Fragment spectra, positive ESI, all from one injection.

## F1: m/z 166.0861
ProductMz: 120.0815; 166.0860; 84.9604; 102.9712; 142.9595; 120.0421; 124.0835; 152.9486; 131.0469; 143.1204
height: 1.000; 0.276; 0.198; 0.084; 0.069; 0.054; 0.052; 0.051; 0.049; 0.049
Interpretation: Composition C9H12NO2+; not identified further. Confidence 0.99. Retention 37 s.
Assigned peaks: 166.0860 precursor; 120.0815 C8H10N+ (CH2O2 lost)
Candidates for C9H8O2 [M+NH4]+, with the chance of each: Cinnamic acid, O=C(O)C=Cc1ccccc1, p=29%; other, p=71%

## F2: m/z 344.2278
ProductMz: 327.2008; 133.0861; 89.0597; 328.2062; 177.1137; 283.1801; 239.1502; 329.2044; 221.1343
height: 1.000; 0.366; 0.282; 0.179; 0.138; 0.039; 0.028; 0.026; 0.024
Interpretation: heptaethylene glycol, OCCOCCOCCOCCOCCOCCOCCO; C14H30O8, [M+NH4]+. No standard was run. Confidence 0.97. Retention 141 s.
Assigned peaks: 327.2008 C14H31O8+ (NH3 lost); 177.1137 C11H15NO+•; 133.0861 C6H13O3+ (piece *CCOCCOCCO); 89.0597 C4H9O2+ (piece *CCOCCO)
Candidates for C14H30O8 [M+NH4]+, with the chance of each: heptaethylene glycol, OCCOCCOCCOCCOCCOCCOCCO, p=97%; other, p=3%

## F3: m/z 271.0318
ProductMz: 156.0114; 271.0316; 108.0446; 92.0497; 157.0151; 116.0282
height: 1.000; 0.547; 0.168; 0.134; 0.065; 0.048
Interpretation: C9H10N4O2S2, seen as [M+H]+. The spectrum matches sulfamethizole, Cc1nnc(NS(=O)(=O)c2ccc(N)cc2)s1 (MSI level 2). Retention 150 s.
Assigned peaks: 271.0316 precursor; 156.0114 C6H6NO2S+ (piece *S(=O)(=O)c1ccc(N)cc1); 116.0282 C3H6N3S+; 108.0446 C6H6NO+; 92.0497 C6H6N+ (piece *c1ccc(N)cc1)

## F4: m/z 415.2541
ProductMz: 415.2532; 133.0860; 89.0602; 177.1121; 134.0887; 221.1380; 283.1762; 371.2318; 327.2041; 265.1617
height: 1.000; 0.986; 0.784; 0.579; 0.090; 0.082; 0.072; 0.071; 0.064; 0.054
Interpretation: Neutral formula C18H38O10 ([M+H]+); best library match Nonaethylene glycol, SMILES OCCOCCOCCOCCOCCOCCOCCOCCOCCO. Retention 156 s.
Assigned peaks: 415.2532 precursor; 283.1762 C12H27O7+ (piece *OCCOCCOCCOCCOCCOCCO); 221.1380 C10H21O5+ (piece *CCOCCOCCOCCOCCO); 177.1121 C8H17O4+ (piece *CCOCCOCCOCCO); 133.0860 C6H13O3+ (piece *CCOCCOCCO); 89.0602 C4H9O2+ (piece *CCOCCO)

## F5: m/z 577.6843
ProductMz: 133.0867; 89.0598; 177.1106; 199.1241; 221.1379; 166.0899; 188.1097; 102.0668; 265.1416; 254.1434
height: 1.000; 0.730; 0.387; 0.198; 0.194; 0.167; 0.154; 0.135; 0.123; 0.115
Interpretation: Unknown. Retention 233 s.

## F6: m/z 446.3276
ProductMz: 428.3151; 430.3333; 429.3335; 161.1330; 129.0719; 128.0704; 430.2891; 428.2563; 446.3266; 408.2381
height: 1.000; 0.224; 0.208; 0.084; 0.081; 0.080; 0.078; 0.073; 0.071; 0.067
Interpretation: Composition C27H44NO4+; not identified further. Confidence 0.94. Retention 235 s.
Assigned peaks: 446.3266 precursor; 428.3151 C27H42NO3+ (H2O lost); 161.1330 C12H17+; 128.0704 C6H10NO2+

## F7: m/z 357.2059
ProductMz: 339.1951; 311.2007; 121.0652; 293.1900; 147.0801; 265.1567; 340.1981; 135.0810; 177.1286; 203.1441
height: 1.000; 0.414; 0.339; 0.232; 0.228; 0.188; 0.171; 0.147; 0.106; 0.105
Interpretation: Likely formula C22H28O4 ([M+H]+, ion C22H29O4+). Confidence 0.98. Retention 246 s.
Assigned peaks: 339.1951 C22H27O3+ (H2O lost); 311.2007 C21H27O2+ (CH2O2 lost); 293.1900 C21H25O+ (CH2O2 + H2O lost); 265.1567 C19H21O+ (C3H8O3 lost); 147.0801 C10H11O+; 135.0810 C9H11O+; 121.0652 C8H9O+
Candidates for C22H28O4 [M+H]+, with the chance of each: CC(C(=O)O)C1CCC2C3CCC4=CC(=O)C=CC4(C)C3C(=O)CC12C, p=8%; CC1CC2C3CCC4=CC(=O)C=CC4(C)C3CCC2(C)C1C(=O)C(=O)O, p=5%; CC(C(=O)O)C1CCC2C3CCC4=CC(=O)C=CC4(C)C3CC(=O)C12C (in silico), p=5%; CC1CC2C3CCC4=CC(=O)C=CC4(C)C34OC4CC2(C)C1C(=O)CO, p=4%; other, p=78%

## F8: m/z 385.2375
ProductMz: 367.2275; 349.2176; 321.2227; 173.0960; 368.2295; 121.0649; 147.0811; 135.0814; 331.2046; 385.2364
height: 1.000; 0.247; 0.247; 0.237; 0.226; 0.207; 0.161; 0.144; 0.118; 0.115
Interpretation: Likely formula C24H32O4 ([M+H]+, ion C24H33O4+). Confidence 0.95. Retention 273 s.
Assigned peaks: 385.2364 precursor; 367.2275 C24H31O3+ (H2O lost); 349.2176 C24H29O2+ (2 H2O lost); 331.2046 C24H27O+ (3 H2O lost); 173.0960 C12H13O+; 147.0811 C10H11O+; 121.0649 C8H9O+
Candidates for C24H32O4 [M+H]+, with the chance of each: CC(CCC(=O)O)C1CCC2C3CCC4=CC(=O)C=CC4(C)C3CC(=O)C12C, p=29%; CC12C=CC(=O)C=C1CCC1C2CCC2(C)C1C1CCC1C2(O)CCC(=O)O, p=7%; other, p=64%

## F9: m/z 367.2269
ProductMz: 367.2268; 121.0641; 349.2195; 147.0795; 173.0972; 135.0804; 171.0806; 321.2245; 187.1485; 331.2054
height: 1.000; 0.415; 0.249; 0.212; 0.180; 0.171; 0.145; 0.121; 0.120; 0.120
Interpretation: Composition C24H31O3+; not identified further. Confidence 1.00. Retention 274 s.
Assigned peaks: 367.2268 precursor; 331.2054 C24H27O+ (2 H2O lost); 187.1485 C14H19+; 171.0806 C12H11O+; 147.0795 C10H11O+; 135.0804 C9H11O+; 121.0641 C8H9O+

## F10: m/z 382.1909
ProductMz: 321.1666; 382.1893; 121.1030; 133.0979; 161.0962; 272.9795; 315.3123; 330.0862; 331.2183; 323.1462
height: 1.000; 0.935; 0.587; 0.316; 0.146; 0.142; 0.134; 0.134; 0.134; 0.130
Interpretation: No annotation. Retention 277 s.

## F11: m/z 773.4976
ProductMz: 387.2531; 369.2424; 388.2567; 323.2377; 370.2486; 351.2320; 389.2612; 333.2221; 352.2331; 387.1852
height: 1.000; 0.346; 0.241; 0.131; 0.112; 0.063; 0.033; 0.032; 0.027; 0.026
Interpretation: Composition C48H69O8+; not identified further. Likely class: Steroids and steroid derivatives. Confidence 0.93. Retention 285 s.
Assigned peaks: 387.2531 C24H35O4+; 369.2424 C24H33O3+; 351.2320 C24H31O2+; 323.2377 C23H31O+

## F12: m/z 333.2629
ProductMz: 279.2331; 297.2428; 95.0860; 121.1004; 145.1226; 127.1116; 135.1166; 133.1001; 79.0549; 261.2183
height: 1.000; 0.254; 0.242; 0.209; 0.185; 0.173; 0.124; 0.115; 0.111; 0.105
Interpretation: Likely formula C18H36O5 ([M+H]+, ion C18H37O5+). Confidence 0.94. Retention 286 s.
Assigned peaks: 297.2428 C18H33O3+ (2 H2O lost); 279.2331 C18H31O2+ (3 H2O lost); 145.1226 C8H17O2+; 135.1166 C10H15+; 133.1001 C10H13+; 127.1116 C8H15O+; 121.1004 C9H13+; 95.0860 C7H11+; 79.0549 C6H7+
Candidates for C18H36O5 [M+H]+, with the chance of each: 10,11,12-trihydroxyoctadecanoic acid, CCCCCCC(O)C(O)C(O)CCCCCCCCC(=O)O, p=9%; 9,11,12-trihydroxyoctadecanoic acid, CCCCCCC(O)C(O)CC(O)CCCCCCCC(=O)O, p=4%; 9,10,12-trihydroxyoctadecanoic acid, CCCCCCC(O)CC(O)C(O)CCCCCCCC(=O)O, p=4%; Isophloionolic acid, O=C(O)CCCCCCCC(O)C(O)CCCCCCCCO, p=3%; other, p=80%

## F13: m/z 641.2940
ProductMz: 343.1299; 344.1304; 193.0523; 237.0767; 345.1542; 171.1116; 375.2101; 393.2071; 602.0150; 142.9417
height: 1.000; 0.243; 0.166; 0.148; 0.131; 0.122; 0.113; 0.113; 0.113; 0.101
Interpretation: Unassigned. Retention 294 s.

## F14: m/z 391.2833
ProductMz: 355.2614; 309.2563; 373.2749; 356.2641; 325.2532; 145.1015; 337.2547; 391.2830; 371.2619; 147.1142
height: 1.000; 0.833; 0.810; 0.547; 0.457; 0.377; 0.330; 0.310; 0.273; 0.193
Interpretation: Composition C24H39O4+; not identified further. Likely class: Steroids and steroid derivatives. Confidence 1.00. Retention 302 s.
Assigned peaks: 391.2830 precursor; 373.2749 C24H37O3+ (H2O lost); 355.2614 C24H35O2+ (2 H2O lost); 325.2532 C23H33O+ (CH6O3 lost); 309.2563 C23H33+ (CH6O4 lost); 145.1015 C11H13+
Candidates for C24H38O4 [M+H]+, with the chance of each: 12-Ketolithocholic acid, CC(CCC(=O)O)C1CCC2C3CCC4CC(O)CCC4(C)C3CC(=O)C12C, p=10%; 3a,7k-chenodeoxy-cholic-acid, CC(CCC(=O)O)C1CCC2C3C(=O)CC4CC(O)CCC4(C)C3CCC12C, p=6%; 3beta-Hydroxy-11-oxo-5beta-cholan-24-oic Acid, CC(CCC(=O)O)C1CCC2C3CCC4CC(O)CCC4(C)C3C(=O)CC12C, p=6%; CC(CCC(=O)O)C1CCC2C3CC(=O)C4CC(O)CCC4(C)C3CCC12C, p=5%; other, p=73%

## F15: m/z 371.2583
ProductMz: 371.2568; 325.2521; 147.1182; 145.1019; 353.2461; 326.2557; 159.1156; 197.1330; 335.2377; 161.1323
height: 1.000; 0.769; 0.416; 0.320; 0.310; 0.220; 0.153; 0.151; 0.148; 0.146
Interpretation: Composition C24H35O3+; not identified further. Likely class: Steroids and steroid derivatives. Confidence 1.00. Retention 305 s.
Assigned peaks: 371.2568 precursor; 353.2461 C24H33O2+ (H2O lost); 335.2377 C24H31O+ (2 H2O lost); 325.2521 C23H33O+ (CH2O2 lost); 197.1330 C15H17+; 161.1323 C12H17+; 159.1156 C12H15+; 145.1019 C11H13+
Candidates for C24H34O3 [M+H]+, with the chance of each: CC(CCC(=O)O)C1CCC2C3C=CC4C=CCCC4(C)C3CC(=O)C12C (in silico), p=10%; 3-Oxo-5beta-chola-8(14),11-dien-24-oic Acid, CC(CCC(=O)O)C1CCC2=C3CCC4CC(=O)CCC4(C)C3C=CC21C, p=4%; other, p=86%

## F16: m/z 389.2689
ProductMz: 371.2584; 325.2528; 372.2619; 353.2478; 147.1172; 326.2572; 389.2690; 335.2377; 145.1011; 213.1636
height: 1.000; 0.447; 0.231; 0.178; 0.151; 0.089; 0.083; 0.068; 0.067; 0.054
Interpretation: Composition C24H37O4+; not identified further. Confidence 1.00. Retention 307 s.
Assigned peaks: 389.2690 precursor; 371.2584 C24H35O3+ (H2O lost); 353.2478 C24H33O2+ (2 H2O lost); 335.2377 C24H31O+ (3 H2O lost); 325.2528 C23H33O+ (CH2O2 + H2O lost); 213.1636 C16H21+; 147.1172 C11H15+; 145.1011 C11H13+

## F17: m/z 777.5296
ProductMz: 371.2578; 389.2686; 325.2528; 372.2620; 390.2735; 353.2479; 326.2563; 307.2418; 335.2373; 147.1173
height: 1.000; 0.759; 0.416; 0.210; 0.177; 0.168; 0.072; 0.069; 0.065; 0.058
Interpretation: Composition C48H73O8+; not identified further. Confidence 1.00. Retention 307 s.
Assigned peaks: 389.2686 C24H37O4+; 371.2578 C24H35O3+; 353.2479 C24H33O2+; 335.2373 C24H31O+; 325.2528 C23H33O+; 307.2418 C23H31+; 147.1173 C11H15+

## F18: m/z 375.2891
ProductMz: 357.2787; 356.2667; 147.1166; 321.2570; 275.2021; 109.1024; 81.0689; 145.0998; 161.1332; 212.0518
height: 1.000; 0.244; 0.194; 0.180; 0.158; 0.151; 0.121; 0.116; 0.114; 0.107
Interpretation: Composition C24H39O3+; not identified further. Confidence 1.00. Retention 322 s.
Assigned peaks: 357.2787 C24H37O2+ (H2O lost); 321.2570 C24H33+ (3 H2O lost); 147.1166 C11H15+; 81.0689 C6H9+

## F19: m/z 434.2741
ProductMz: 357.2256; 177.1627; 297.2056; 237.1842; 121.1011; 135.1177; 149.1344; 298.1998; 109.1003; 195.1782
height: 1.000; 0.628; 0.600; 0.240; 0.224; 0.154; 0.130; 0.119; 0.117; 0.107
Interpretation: Likely formula C21H36O8 ([M+NH4]+, ion C21H40NO8+). Confidence 0.95. Retention 341 s.
Assigned peaks: 357.2256 C19H33O6+ (C2H7NO2 lost); 298.1998 C16H28NO4+; 297.2056 C17H29O4+; 237.1842 C15H25O2+; 177.1627 C13H21+; 121.1011 C9H13+; 109.1003 C8H13+
Candidates for C21H36O8 [M+NH4]+, with the chance of each: [7-acetyloxy-4,4-bis(3-acetyloxypropyl)heptyl] acetate, CC(=O)OCCCC(CCCOC(C)=O)(CCCOC(C)=O)CCCOC(C)=O, p=7%; [(2S,3S,4R)-2,3,4-triacetyloxytridecyl] acetate, CCCCCCCCCC(OC(C)=O)C(OC(C)=O)C(COC(C)=O)OC(C)=O, p=5%; other, p=88%

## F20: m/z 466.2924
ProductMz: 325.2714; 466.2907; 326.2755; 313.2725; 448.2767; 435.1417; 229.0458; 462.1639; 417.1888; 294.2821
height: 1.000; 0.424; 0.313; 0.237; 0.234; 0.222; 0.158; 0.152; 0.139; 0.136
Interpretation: Level 3: LPE 17:1 | C22H44NO7P | [M+H]+. Retention 343 s.
Assigned peaks: 466.2907 precursor; 325.2714 C20H37O3+; 313.2725 C19H37O3+; 229.0458 C6H14O7P+

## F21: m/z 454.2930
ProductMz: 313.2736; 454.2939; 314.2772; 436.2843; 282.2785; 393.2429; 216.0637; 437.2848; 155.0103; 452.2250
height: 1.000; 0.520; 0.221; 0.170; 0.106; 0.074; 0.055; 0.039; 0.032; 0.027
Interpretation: Lipid: LPE 16:0 (C21H44NO7P, [M+H]+). Retention 346 s.
Assigned peaks: 454.2939 precursor; 313.2736 C19H37O3+; 282.2785 C18H36NO+

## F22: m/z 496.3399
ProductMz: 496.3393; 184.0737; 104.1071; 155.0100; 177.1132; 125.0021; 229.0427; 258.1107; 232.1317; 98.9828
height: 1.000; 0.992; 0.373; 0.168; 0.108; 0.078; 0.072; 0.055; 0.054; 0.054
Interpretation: Fragments are those of a lysophosphatidylcholine. Mass fits LPC 16:0, C24H50NO7P, as [M+H]+. Retention 350 s.
Assigned peaks: 496.3393 precursor; 232.1317 C14H18NO2+; 184.0737 C5H15NO4P+; 155.0100 C3H8O5P+; 104.1071 C5H14NO+

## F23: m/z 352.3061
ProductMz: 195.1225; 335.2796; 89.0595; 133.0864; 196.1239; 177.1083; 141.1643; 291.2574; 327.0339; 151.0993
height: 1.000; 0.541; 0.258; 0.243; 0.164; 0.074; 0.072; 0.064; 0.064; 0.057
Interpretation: Likely formula C18H38O5 ([M+NH4]+, ion C18H42NO5+). Confidence 0.96. Retention 350 s.
Assigned peaks: 335.2796 C18H39O5+ (NH3 lost); 195.1225 C8H19O5+; 141.1643 C10H21+
Candidates for C18H38O5 [M+NH4]+, with the chance of each: 2-[2-[2-(2-decoxyethoxy)ethoxy]ethoxy]ethanol, CCCCCCCCCCOCCOCCOCCOCCO, p=49%; 2-[2-[2-[2-(2-methylnonoxy)ethoxy]ethoxy]ethoxy]ethanol, CCCCCCCC(C)COCCOCCOCCOCCO, p=6%; 2-[2-[2-[2-(8-methylnonoxy)ethoxy]ethoxy]ethoxy]ethanol, CC(C)CCCCCCCOCCOCCOCCOCCO, p=6%; 2-[2-[2-[2-(2-propylheptoxy)ethoxy]ethoxy]ethoxy]ethanol, CCCCCC(CCC)COCCOCCOCCOCCO, p=4%; other, p=35%

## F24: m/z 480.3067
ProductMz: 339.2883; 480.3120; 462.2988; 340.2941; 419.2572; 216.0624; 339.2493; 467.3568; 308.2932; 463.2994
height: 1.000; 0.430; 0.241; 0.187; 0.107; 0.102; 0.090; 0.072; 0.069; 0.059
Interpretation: Fragments are those of a lysophosphatidylethanolamine. Mass fits LPE 18:1, C23H46NO7P, as [M+H]+. Retention 354 s.
Assigned peaks: 480.3120 precursor; 462.2988 C23H45NO6P+ (H2O lost); 419.2572 C21H40O6P+ (C2H7NO lost); 339.2883 C21H39O3+; 308.2932 C20H38NO+; 216.0624 C5H15NO6P+

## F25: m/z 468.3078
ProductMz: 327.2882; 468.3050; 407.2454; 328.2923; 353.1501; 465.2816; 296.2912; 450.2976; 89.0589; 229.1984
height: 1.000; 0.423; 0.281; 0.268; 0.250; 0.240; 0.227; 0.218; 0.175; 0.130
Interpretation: LPE 17:0, C22H46NO7P, [M+H]+; lysophosphatidylethanolamine by its class-specific fragments. Retention 364 s.
Assigned peaks: 468.3050 precursor; 450.2976 C22H45NO6P+ (H2O lost); 327.2882 C20H39O3+; 89.0589 C4H9O2+

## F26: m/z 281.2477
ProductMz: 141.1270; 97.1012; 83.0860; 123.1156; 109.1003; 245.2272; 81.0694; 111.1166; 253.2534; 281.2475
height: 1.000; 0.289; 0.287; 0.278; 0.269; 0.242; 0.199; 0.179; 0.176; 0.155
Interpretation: Composition C18H33O2+; not identified further. Confidence 1.00. Retention 397 s.
Assigned peaks: 281.2475 precursor; 253.2534 C17H33O+ (CO lost); 245.2272 C18H29+ (2 H2O lost); 141.1270 C9H17O+; 123.1156 C9H15+; 111.1166 C8H15+; 109.1003 C8H13+; 97.1012 C7H13+; 83.0860 C6H11+; 81.0694 C6H9+

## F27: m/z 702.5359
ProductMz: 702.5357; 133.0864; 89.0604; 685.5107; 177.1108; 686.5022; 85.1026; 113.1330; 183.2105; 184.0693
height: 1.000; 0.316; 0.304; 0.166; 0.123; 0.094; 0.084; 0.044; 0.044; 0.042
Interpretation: Composition C35H76NO12+; not identified further. Confidence 0.98. Retention 409 s.
Assigned peaks: 702.5357 precursor; 686.5022 C34H72NO12+ (CH4 lost); 685.5107 C35H73O12+ (NH3 lost); 183.2105 C13H27+; 177.1108 C8H17O4+; 133.0864 C6H13O3+; 113.1330 C8H17+; 89.0604 C4H9O2+

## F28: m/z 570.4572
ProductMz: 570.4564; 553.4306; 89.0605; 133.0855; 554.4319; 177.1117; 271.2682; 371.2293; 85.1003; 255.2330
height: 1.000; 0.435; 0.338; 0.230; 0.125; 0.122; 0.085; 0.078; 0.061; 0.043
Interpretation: Likely formula C29H60O9 ([M+NH4]+, ion C29H64NO9+). Confidence 0.94. Retention 414 s.
Assigned peaks: 570.4564 precursor; 553.4306 C29H61O9+ (NH3 lost); 177.1117 C8H17O4+; 133.0855 C6H13O3+; 89.0605 C4H9O2+; 85.1003 C6H13+
Candidates for C29H60O9 [M+NH4]+, with the chance of each: CCCCCCCCCCCCCOCCOCCOCCOCCOCCOCCOCCOCCO, p=33%; CC(C)CCCCCCCCCCOCCOCCOCCOCCOCCOCCOCCOCCO, p=7%; other, p=60%

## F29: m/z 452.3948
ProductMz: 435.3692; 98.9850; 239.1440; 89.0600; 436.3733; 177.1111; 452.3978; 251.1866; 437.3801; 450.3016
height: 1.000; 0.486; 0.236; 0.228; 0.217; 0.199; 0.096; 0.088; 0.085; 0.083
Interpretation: Composition C24H54NO6+; not identified further. Another ion of the same compound would help confirm this. Confidence 0.92. Retention 438 s.
Assigned peaks: 452.3978 precursor; 435.3692 C24H51O6+ (NH3 lost)

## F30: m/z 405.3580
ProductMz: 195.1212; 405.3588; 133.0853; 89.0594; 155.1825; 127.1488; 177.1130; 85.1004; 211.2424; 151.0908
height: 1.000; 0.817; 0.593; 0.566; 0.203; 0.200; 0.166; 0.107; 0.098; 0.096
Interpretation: Likely formula C23H48O5 ([M+H]+, ion C23H49O5+). Likely class: Organooxygen compounds. Confidence 0.91. Retention 458 s.
Assigned peaks: 405.3588 precursor; 211.2424 C15H31+; 195.1212 C8H19O5+; 127.1488 C9H19+; 85.1004 C6H13+
Candidates for C23H48O5 [M+H]+, with the chance of each: 2-[2-[2-(2-pentadecoxyethoxy)ethoxy]ethoxy]ethanol, CCCCCCCCCCCCCCCOCCOCCOCCOCCO, p=53%; CC(C)CCCC(C)CCCC(C)CCOCCOCCOCCOCCO, p=3%; other, p=44%

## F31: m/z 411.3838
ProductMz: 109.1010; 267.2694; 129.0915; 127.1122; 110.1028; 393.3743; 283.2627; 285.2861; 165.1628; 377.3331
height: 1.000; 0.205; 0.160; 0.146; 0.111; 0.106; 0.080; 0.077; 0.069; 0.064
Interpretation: Ion formula probably C26H51O3+. Confidence 0.84. Retention 501 s.
Assigned peaks: 393.3743 C26H49O2+ (H2O lost); 283.2627 C18H35O2+; 267.2694 C18H35O+; 165.1628 C12H21+; 129.0915 C7H13O2+; 127.1122 C8H15O+; 109.1010 C8H13+

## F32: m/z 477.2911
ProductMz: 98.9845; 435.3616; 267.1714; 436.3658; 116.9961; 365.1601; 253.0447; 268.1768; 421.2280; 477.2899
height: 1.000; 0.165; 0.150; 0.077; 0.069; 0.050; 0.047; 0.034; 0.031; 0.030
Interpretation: No annotation. Retention 531 s.

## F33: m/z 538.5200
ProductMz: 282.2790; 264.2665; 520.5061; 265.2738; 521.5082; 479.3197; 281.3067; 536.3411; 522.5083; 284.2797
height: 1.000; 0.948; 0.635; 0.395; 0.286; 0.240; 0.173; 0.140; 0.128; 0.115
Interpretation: Cer 18:1;O2/16:0, C34H67NO3, [M+H]+; ceramide by its class-specific fragments. Retention 591 s.
Assigned peaks: 520.5061 C34H66NO2+ (H2O lost); 282.2790 C18H36NO+; 264.2665 C18H34N+

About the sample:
Organism or sample type: Homo sapiens
Mass spectrometer: maXis impact HD
Study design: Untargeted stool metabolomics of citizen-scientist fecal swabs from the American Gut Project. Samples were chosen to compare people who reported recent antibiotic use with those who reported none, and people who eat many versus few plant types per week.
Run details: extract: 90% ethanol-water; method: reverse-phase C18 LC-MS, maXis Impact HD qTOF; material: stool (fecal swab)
Dataset: American Gut Phase 1 - Metabolomics
